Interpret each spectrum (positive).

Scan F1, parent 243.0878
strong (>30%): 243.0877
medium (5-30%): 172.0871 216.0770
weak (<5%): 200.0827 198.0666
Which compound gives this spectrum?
[M+H]+ of C12H10N4O2: lumichrome, Cc1cc2nc3[nH]c(=O)[nH]c(=O)c3nc2cc1C. Confidence 0.95. Elutes at 3.2 min.
Peak formulas, by exact mass: m/z 172.0871 C10H10N3+ | m/z 198.0666 C11H8N3O+ | m/z 200.0827 C11H10N3O+ | m/z 216.0770 C11H10N3O2+ | m/z 243.0877 C12H11N4O2+ precursor
Structure candidates for C12H10N4O2 [M+H]+, most likely first: lumichrome, Cc1cc2nc3[nH]c(=O)[nH]c(=O)c3nc2cc1C: 95% | not listed: 5%

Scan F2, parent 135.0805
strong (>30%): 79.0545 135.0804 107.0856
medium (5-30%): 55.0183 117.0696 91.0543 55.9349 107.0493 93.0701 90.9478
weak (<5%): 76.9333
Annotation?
The ion is C9H11O+. Confidence 1.00. Elutes at 2.5 min.
Peak formulas, by exact mass: m/z 55.0183 C3H3O+ | m/z 79.0545 C6H7+ | m/z 91.0543 C7H7+ | m/z 93.0701 C7H9+ | m/z 107.0493 C7H7O+ | m/z 107.0856 C8H11+ | m/z 117.0696 C9H9+ | m/z 135.0804 C9H11O+ precursor

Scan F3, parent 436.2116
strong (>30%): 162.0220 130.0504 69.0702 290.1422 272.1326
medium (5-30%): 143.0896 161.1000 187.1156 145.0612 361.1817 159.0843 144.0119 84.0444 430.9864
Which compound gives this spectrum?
Ion C18H34N3O7S+, likely [M+H]+ of C18H33N3O7S; structure open. Class: Carboxylic acids and derivatives. Confidence 0.98. Elutes at 3.2 min.
Peak formulas, by exact mass: m/z 69.0702 C5H9+ | m/z 84.0444 C4H6NO+ | m/z 130.0504 C5H8NO3+ | m/z 143.0896 C8H15S+ | m/z 144.0119 C5H6NO2S+ | m/z 145.0612 C5H9N2O3+ | m/z 159.0843 C8H15OS+ | m/z 161.1000 C8H17OS+ | m/z 162.0220 C5H8NO3S+ | m/z 187.1156 C10H19OS+ | m/z 272.1326 C13H22NO3S+ | m/z 290.1422 C13H24NO4S+

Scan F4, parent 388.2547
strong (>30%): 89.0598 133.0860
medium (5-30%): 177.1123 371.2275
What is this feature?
[M+NH4]+ of C16H34O9: Octaethylene glycol, OCCOCCOCCOCCOCCOCCOCCOCCO. Confidence 0.90. Elutes at 2.5 min.
Peak formulas, by exact mass: m/z 89.0598 C4H9O2+ from *CCOCCO | m/z 133.0860 C6H13O3+ from *CCOCCOCCO | m/z 177.1123 C8H17O4+ from *CCOCCOCCOCCO | m/z 371.2275 C16H35O9+
Structure candidates for C16H34O9 [M+NH4]+, most likely first: Octaethylene glycol, OCCOCCOCCOCCOCCOCCOCCOCCO: 90% | not listed: 10%

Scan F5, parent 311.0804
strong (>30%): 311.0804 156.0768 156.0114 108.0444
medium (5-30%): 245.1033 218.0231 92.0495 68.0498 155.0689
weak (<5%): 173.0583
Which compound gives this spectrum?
Level 2: Sulfadimethoxine | C12H14N4O4S | [M+H]+ | c1cc(N)ccc1S(=O)(=O)Nc1cc(OC)nc(OC)n1 Alternative with the same formula: Sulfadoxine (COc1ncnc(NS(=O)(=O)c2ccc(N)cc2)c1OC). Elutes at 3.6 min.
Peak formulas, by exact mass: m/z 92.0495 C6H6N+ | m/z 108.0444 C6H6NO+ | m/z 156.0114 C6H6NO2S+ | m/z 156.0768 C6H10N3O2+ | m/z 218.0231 C6H8N3O4S+ | m/z 245.1033 C12H13N4O2+ | m/z 311.0804 C12H15N4O4S+ precursor

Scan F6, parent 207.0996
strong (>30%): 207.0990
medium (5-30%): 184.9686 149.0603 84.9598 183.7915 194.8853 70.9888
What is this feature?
No annotation. Elutes at 2.5 min.

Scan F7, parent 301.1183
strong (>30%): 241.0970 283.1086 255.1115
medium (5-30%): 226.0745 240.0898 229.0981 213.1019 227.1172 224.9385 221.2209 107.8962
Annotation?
Ion C16H17N2O4+, likely [M+H]+ of C16H16N2O4; structure open. Confidence 0.92. Elutes at 3.5 min.
Peak formulas, by exact mass: m/z 213.1019 C13H13N2O+ | m/z 226.0745 C13H10N2O2+• | m/z 227.1172 C14H15N2O+ | m/z 229.0981 C13H13N2O2+ | m/z 240.0898 C14H12N2O2+• | m/z 241.0970 C14H13N2O2+ | m/z 255.1115 C15H15N2O2+ | m/z 283.1086 C16H15N2O3+
Structure candidates for C16H16N2O4 [M+H]+, most likely first: C=CC1=C(C)C(=CC2=NC(=O)C(CCC(=O)O)=C2C)NC1=O: 16% | not listed: 84%

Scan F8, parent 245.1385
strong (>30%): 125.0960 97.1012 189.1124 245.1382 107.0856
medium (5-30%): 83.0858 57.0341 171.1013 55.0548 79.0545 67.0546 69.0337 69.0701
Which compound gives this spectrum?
Level 3: related to the [M+H]+ ion of Diethyl 2-methyl-3-oxosuccinate, CCOC(=O)C(=O)C(C)C(=O)OCC, with +C3H6 (+42.0470 Da). So [M+H]+ of C12H20O5. The formula is firmer than the structure. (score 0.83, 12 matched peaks). Elutes at 3.1 min.
Peak formulas, by exact mass: m/z 55.0548 C4H7+ | m/z 57.0341 C3H5O+ | m/z 67.0546 C5H7+ | m/z 69.0337 C4H5O+ | m/z 69.0701 C5H9+ | m/z 79.0545 C6H7+ | m/z 83.0858 C6H11+ | m/z 97.1012 C7H13+ | m/z 107.0856 C8H11+ | m/z 125.0960 C8H13O+ | m/z 171.1013 C9H15O3+ | m/z 189.1124 C9H17O4+ | m/z 245.1382 C12H21O5+ precursor

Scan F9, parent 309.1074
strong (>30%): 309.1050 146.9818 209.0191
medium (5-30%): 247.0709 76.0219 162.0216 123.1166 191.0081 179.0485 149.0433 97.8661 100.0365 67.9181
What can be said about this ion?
Not annotated. Elutes at 2.9 min.

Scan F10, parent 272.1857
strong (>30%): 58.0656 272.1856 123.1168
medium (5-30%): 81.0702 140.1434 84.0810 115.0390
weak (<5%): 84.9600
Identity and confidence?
Ion C14H26NO4+, likely [M+H]+ of C14H25NO4; structure open. Class: Fatty Acyls. Confidence 0.98. Elutes at 2.2 min.
Peak formulas, by exact mass: m/z 58.0656 C3H8N+ | m/z 81.0702 C6H9+ | m/z 84.0810 C5H10N+ | m/z 115.0390 C5H7O3+ | m/z 123.1168 C9H15+ | m/z 140.1434 C9H18N+ | m/z 272.1856 C14H26NO4+ precursor
Structure candidates for C14H25NO4 [M+H]+, most likely first: COC(=O)CCC(=O)OC1CC(C)(C)NC(C)(C)C1: 25% | CC1(C)CC(OC(=O)CCCC(=O)O)CC(C)(C)N1: 23% | CC(CC(=O)OC1CC(C)(C)NC(C)(C)C1)C(=O)O: 4% | not listed: 48%

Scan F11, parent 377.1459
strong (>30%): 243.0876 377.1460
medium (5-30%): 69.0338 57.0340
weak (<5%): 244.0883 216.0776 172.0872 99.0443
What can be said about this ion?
Riboflavin, C17H20N4O6, [M+H]+, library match (level 2). SMILES Cc1cc2nc3c(=O)[nH]c(=O)nc-3n(CC(O)C(O)C(O)CO)c2cc1C. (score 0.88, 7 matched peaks). Elutes at 2.5 min.
Peak formulas, by exact mass: m/z 57.0340 C3H5O+ | m/z 69.0338 C4H5O+ | m/z 99.0443 C5H7O2+ | m/z 172.0872 C10H10N3+ | m/z 216.0776 C11H10N3O2+ | m/z 377.1460 C17H21N4O6+ precursor

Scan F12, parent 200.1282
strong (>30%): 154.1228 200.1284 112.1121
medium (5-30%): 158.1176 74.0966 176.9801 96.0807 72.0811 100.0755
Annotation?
Ion C10H18NO3+, likely [M+H]+ of C10H17NO3; structure open. Class: Carboxylic acids and derivatives. Confidence 0.97. Elutes at 3.3 min.
Peak formulas, by exact mass: m/z 72.0811 C4H10N+ | m/z 74.0966 C4H12N+ | m/z 96.0807 C6H10N+ | m/z 100.0755 C5H10NO+ | m/z 112.1121 C7H14N+ | m/z 154.1228 C9H16NO+ | m/z 158.1176 C8H16NO2+ | m/z 200.1284 C10H18NO3+ precursor
Structure candidates for C10H17NO3 [M+H]+, most likely first: CC(=O)CC(C)=NC(C(=O)O)C(C)C (in silico): 15% | not listed: 85%

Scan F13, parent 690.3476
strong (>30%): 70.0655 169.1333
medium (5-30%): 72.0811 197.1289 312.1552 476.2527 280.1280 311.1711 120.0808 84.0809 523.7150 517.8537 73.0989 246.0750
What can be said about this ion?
Ion C32H48N7O10+, likely [M+H]+ of C32H47N7O10; structure open. Class: Carboxylic acids and derivatives. Confidence 0.96. Elutes at 3.0 min.
Peak formulas, by exact mass: m/z 70.0655 C4H8N+ | m/z 72.0811 C4H10N+ | m/z 84.0809 C5H10N+ | m/z 120.0808 C8H10N+ | m/z 169.1333 C9H17N2O+ | m/z 197.1289 C10H17N2O2+
Structure candidates for C32H47N7O10 [M+H]+, most likely first: CC(C)C(N)C(=O)NC(CC(=O)O)C(=O)N1CCCC1C(=O)NC(C(=O)NC(CC(N)=O)C(=O)NC(Cc1ccccc1)C(=O)O)C(C)C (in silico): 21% | not listed: 79%

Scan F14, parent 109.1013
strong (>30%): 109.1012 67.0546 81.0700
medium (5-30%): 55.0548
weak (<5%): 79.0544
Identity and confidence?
The ion is C8H13+. Confidence 1.00. Elutes at 2.3 min.
Peak formulas, by exact mass: m/z 55.0548 C4H7+ | m/z 67.0546 C5H7+ | m/z 79.0544 C6H7+ | m/z 81.0700 C6H9+ | m/z 109.1012 C8H13+ precursor

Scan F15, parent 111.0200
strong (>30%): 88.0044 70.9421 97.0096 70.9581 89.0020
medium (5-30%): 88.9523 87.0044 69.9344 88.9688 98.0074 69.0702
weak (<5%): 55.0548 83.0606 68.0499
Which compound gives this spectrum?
Unassigned. Elutes at 3.4 min.

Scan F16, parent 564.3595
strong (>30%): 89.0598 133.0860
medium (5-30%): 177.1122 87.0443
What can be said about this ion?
Formula C24H50O13, ion [M+NH4]+. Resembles dodecaethylene glycol (OCCOCCOCCOCCOCCOCCOCCOCCOCCOCCOCCOCCO) but not peak for peak; possibly an isomer. Elutes at 3.0 min.
Peak formulas, by exact mass: m/z 87.0443 C4H7O2+ | m/z 89.0598 C4H9O2+ | m/z 133.0860 C6H13O3+ | m/z 177.1122 C8H17O4+

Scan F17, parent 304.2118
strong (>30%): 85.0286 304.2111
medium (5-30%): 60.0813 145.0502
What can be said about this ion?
Lipid: CAR 8:0;O (C15H29NO5, [M+H]+). Elutes at 2.9 min.
Peak formulas, by exact mass: m/z 60.0813 C3H10N+ | m/z 85.0286 C4H5O2+ | m/z 145.0502 C6H9O4+ | m/z 304.2111 C15H30NO5+ precursor

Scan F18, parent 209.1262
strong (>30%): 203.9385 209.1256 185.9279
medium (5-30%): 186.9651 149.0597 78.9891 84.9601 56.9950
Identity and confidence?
No confident match or formula. Elutes at 1.2 min.

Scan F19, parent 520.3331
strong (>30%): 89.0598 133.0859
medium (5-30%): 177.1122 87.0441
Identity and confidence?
[M+NH4]+ of C22H46O12: undecaethylene glycol, OCCOCCOCCOCCOCCOCCOCCOCCOCCOCCOCCO. Confidence 0.95. Elutes at 2.9 min.
Peak formulas, by exact mass: m/z 87.0441 C4H7O2+ | m/z 89.0598 C4H9O2+ from *CCOCCO | m/z 133.0859 C6H13O3+ from *CCOCCOCCO | m/z 177.1122 C8H17O4+ from *CCOCCOCCOCCO
Structure candidates for C22H46O12 [M+NH4]+, most likely first: undecaethylene glycol, OCCOCCOCCOCCOCCOCCOCCOCCOCCOCCOCCO: 95% | not listed: 5%

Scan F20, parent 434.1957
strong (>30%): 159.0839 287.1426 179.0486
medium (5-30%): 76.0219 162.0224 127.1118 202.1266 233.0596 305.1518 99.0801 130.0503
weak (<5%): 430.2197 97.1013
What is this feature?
Ion C18H32N3O7S+, likely [M+H]+ of C18H31N3O7S; structure open. Class: Carboxylic acids and derivatives. Confidence 0.98. Elutes at 3.3 min.
Peak formulas, by exact mass: m/z 76.0219 C2H6NS+ | m/z 97.1013 C7H13+ | m/z 99.0801 C6H11O+ | m/z 127.1118 C8H15O+ | m/z 130.0503 C5H8NO3+ | m/z 159.0839 C8H15OS+ | m/z 162.0224 C5H8NO3S+ | m/z 202.1266 C10H20NOS+ | m/z 287.1426 C13H23N2O3S+ | m/z 305.1518 C13H25N2O4S+
Structure candidates for C18H31N3O7S [M+H]+, most likely first: CCCCCC(=O)CCSCC(NC(=O)CCC(N)C(=O)O)C(=O)NCC(=O)O (in silico): 21% | not listed: 79%

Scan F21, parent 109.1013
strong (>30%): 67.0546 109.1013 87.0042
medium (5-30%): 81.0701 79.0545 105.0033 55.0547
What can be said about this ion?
The ion is C8H13+. Confidence 1.00. Elutes at 3.2 min.
Peak formulas, by exact mass: m/z 55.0547 C4H7+ | m/z 67.0546 C5H7+ | m/z 79.0545 C6H7+ | m/z 81.0701 C6H9+ | m/z 109.1013 C8H13+ precursor

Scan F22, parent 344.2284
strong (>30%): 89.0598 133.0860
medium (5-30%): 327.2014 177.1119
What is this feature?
[M+NH4]+ of C14H30O8: heptaethylene glycol, OCCOCCOCCOCCOCCOCCOCCO. Confidence 0.96. Elutes at 2.2 min.
Peak formulas, by exact mass: m/z 89.0598 C4H9O2+ from *CCOCCO | m/z 133.0860 C6H13O3+ from *CCOCCOCCO | m/z 177.1119 C8H17O4+ from *CCOCCOCCOCCO | m/z 327.2014 C14H31O8+
Structure candidates for C14H30O8 [M+NH4]+, most likely first: heptaethylene glycol, OCCOCCOCCOCCOCCOCCOCCO: 96% | not listed: 4%

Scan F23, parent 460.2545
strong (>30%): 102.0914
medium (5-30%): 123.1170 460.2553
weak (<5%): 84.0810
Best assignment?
No confident match or formula. Elutes at 3.0 min.

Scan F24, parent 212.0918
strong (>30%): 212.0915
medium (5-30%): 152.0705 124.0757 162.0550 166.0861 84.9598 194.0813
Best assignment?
Ion C10H14NO4+, likely [M+H]+ of C10H13NO4; structure open. Confidence 0.96. Elutes at 2.7 min.
Peak formulas, by exact mass: m/z 124.0757 C7H10NO+ | m/z 152.0705 C8H10NO2+ | m/z 162.0550 C9H8NO2+ | m/z 166.0861 C9H12NO2+ | m/z 194.0813 C10H12NO3+ | m/z 212.0915 C10H14NO4+ precursor

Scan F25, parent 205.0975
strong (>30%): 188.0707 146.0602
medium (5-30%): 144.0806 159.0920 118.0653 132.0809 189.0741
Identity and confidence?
Level 2: Tryptophan | C11H12N2O2 | [M+H]+ | NC(Cc1c[nH]c2ccccc12)C(=O)O The spectrum does not separate it from O=C(O)CNCc1c[nH]c2ccccc12. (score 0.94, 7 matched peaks). Elutes at 0.8 min.
Peak formulas, by exact mass: m/z 118.0653 C8H8N+ | m/z 132.0809 C9H10N+ | m/z 144.0806 C10H10N+ | m/z 146.0602 C9H8NO+ | m/z 159.0920 C10H11N2+ | m/z 188.0707 C11H10NO2+

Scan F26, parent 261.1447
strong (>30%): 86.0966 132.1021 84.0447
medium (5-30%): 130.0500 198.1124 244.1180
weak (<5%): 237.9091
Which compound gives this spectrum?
[M+H]+ of gamma-Glutamylleucine (C11H20N2O5); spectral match. CC(C)CC(N=C(O)CCC(N)C(=O)O)C(=O)O Isomers are not excluded. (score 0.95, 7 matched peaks). Elutes at 1.0 min.
Peak formulas, by exact mass: m/z 84.0447 C4H6NO+ | m/z 86.0966 C5H12N+ | m/z 130.0500 C5H8NO3+ | m/z 132.1021 C6H14NO2+ | m/z 198.1124 C10H16NO3+ | m/z 244.1180 C11H18NO5+

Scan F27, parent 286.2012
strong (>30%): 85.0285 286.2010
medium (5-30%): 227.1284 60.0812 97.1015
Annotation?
The ion is C15H28NO4+. Confidence 1.00. Elutes at 3.4 min.
Peak formulas, by exact mass: m/z 60.0812 C3H10N+ | m/z 85.0285 C4H5O2+ | m/z 97.1015 C7H13+ | m/z 227.1284 C12H19O4+ | m/z 286.2010 C15H28NO4+ precursor

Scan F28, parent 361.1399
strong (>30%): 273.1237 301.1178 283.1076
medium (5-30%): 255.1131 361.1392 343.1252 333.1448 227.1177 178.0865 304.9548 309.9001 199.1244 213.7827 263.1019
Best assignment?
Ion C18H21N2O6+, likely [M+H]+ of C18H20N2O6; structure open. Confidence 0.94. Elutes at 3.4 min.
Peak formulas, by exact mass: m/z 178.0865 C10H12NO2+ | m/z 227.1177 C14H15N2O+ | m/z 255.1131 C15H15N2O2+ | m/z 263.1019 C13H15N2O4+ | m/z 273.1237 C15H17N2O3+ | m/z 283.1076 C16H15N2O3+ | m/z 301.1178 C16H17N2O4+ | m/z 333.1448 C17H21N2O5+ | m/z 361.1392 C18H21N2O6+ precursor
Structure candidates for C18H20N2O6 [M+H]+, most likely first: CC1=C(CCC(=O)O)C(=Cc2[nH]c(C=O)c(C)c2CCC(=O)O)NC1=O (in silico): 9% | Cc1c(-c2[nH]c(C=O)c(CCC(=O)O)c2C)[nH]c(C=O)c1CCC(=O)O (in silico): 3% | Cc1c(C=O)[nH]c(-c2[nH]c(C=O)c(C)c2CCC(=O)O)c1CCC(=O)O (in silico): 3% | not listed: 85%

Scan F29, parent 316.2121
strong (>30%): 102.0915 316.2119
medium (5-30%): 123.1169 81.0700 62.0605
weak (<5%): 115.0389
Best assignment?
Ion C16H30NO5+, likely [M+H]+ of C16H29NO5; structure open. Confidence 0.91. Elutes at 2.0 min.
Peak formulas, by exact mass: m/z 62.0605 C2H8NO+ | m/z 81.0700 C6H9+ | m/z 102.0915 C5H12NO+ | m/z 115.0389 C5H7O3+ | m/z 123.1169 C9H15+ | m/z 316.2119 C16H30NO5+ precursor
Structure candidates for C16H29NO5 [M+H]+, most likely first: COC(=O)CCC(=O)OCCN1C(C)(C)CC(O)CC1(C)C: 11% | CC1(C)CC(OC(=O)CCCC(=O)O)CC(C)(C)N1CCO (in silico): 3% | COC(=O)CCC(=O)OC1CC(C)(C)N(CCO)C(C)(C)C1 (in silico): 3% | not listed: 83%

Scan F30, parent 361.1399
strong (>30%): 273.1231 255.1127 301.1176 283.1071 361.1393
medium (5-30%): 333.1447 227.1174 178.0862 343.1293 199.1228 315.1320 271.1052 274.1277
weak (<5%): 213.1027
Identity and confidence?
Ion C18H21N2O6+, likely [M+H]+ of C18H20N2O6; structure open. Confidence 0.97. Elutes at 2.8 min.
Peak formulas, by exact mass: m/z 178.0862 C10H12NO2+ | m/z 199.1228 C13H15N2+ | m/z 213.1027 C13H13N2O+ | m/z 227.1174 C14H15N2O+ | m/z 255.1127 C15H15N2O2+ | m/z 273.1231 C15H17N2O3+ | m/z 283.1071 C16H15N2O3+ | m/z 301.1176 C16H17N2O4+ | m/z 333.1447 C17H21N2O5+ | m/z 343.1293 C18H19N2O5+ | m/z 361.1393 C18H21N2O6+ precursor
Structure candidates for C18H20N2O6 [M+H]+, most likely first: CC1=C(CCC(=O)O)C(=Cc2[nH]c(C=O)c(C)c2CCC(=O)O)NC1=O (in silico): 9% | Cc1c(-c2[nH]c(C=O)c(CCC(=O)O)c2C)[nH]c(C=O)c1CCC(=O)O (in silico): 3% | Cc1c(C=O)[nH]c(-c2[nH]c(C=O)c(C)c2CCC(=O)O)c1CCC(=O)O (in silico): 3% | not listed: 85%

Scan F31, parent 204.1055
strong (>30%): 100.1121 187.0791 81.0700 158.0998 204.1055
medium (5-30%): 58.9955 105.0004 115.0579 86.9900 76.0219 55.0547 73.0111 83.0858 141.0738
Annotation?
Ion C9H18NO2S+, likely [M+H]+ of C9H17NO2S; structure open. Class: Carboxylic acids and derivatives. Confidence 1.00. Elutes at 2.9 min.
Peak formulas, by exact mass: m/z 55.0547 C4H7+ | m/z 58.9955 C2H3S+ | m/z 73.0111 C3H5S+ | m/z 76.0219 C2H6NS+ | m/z 81.0700 C6H9+ | m/z 83.0858 C6H11+ | m/z 86.9900 C3H3OS+ | m/z 100.1121 C6H14N+ | m/z 105.0004 C3H5O2S+ | m/z 115.0579 C6H11S+ | m/z 141.0738 C8H13S+ | m/z 158.0998 C8H16NS+ | m/z 187.0791 C9H15O2S+ | m/z 204.1055 C9H18NO2S+ precursor
Structure candidates for C9H17NO2S [M+H]+, most likely first: 2-pentyl-1,3-thiazolidine-4-carboxylic acid, CCCCCC1NC(C(=O)O)CS1: 27% | 2-pentan-2-yl-1,3-thiazolidine-4-carboxylic acid, CCCC(C)C1NC(C(=O)O)CS1: 12% | CC(C)CCC1NC(C(=O)O)CS1 (in silico): 4% | CCC(C)CC1NC(C(=O)O)CS1 (in silico): 3% | not listed: 54%

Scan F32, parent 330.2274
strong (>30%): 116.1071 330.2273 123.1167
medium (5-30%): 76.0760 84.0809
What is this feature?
Ion C17H32NO5+, likely [M+H]+ of C17H31NO5; structure open. Class: Fatty Acyls. Confidence 0.96. Elutes at 2.6 min.
Peak formulas, by exact mass: m/z 76.0760 C3H10NO+ | m/z 84.0809 C5H10N+ | m/z 116.1071 C6H14NO+ | m/z 123.1167 C9H15+ | m/z 330.2273 C17H32NO5+ precursor
Structure candidates for C17H31NO5 [M+H]+, most likely first: COCCN1C(C)(C)CC(OC(=O)CCCC(=O)O)CC1(C)C (in silico): 9% | COCCN1C(C)(C)CC(OC(=O)CCC(=O)OC)CC1(C)C (in silico): 6% | not listed: 85%

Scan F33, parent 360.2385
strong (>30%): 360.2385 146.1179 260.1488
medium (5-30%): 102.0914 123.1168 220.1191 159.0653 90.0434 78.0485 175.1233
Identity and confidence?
Ion C18H34NO6+, likely [M+H]+ of C18H33NO6; structure open. Confidence 0.96. Elutes at 2.4 min.
Peak formulas, by exact mass: m/z 102.0914 C5H12NO+ | m/z 123.1168 C9H15+ | m/z 146.1179 C7H16NO2+ | m/z 159.0653 C7H11O4+ | m/z 220.1191 C9H18NO5+ | m/z 260.1488 C12H22NO5+ | m/z 360.2385 C18H34NO6+ precursor
Structure candidates for C18H33NO6 [M+H]+, most likely first: COC(=O)CCC(=O)OCCOCCN1C(C)(C)CC(O)CC1(C)C (in silico): 13% | COC(=O)CCC(=O)OC1CC(C)(C)N(OCC(C)(C)O)C(C)(C)C1: 7% | not listed: 80%

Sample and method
Species: Mus musculus
Acquired on: Q Exactive
Preparation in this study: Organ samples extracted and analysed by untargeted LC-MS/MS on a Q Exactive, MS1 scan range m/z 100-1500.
Sex: female
Study: ABX 3D Mouse Plates 22-28
Keywords: 3DMouse
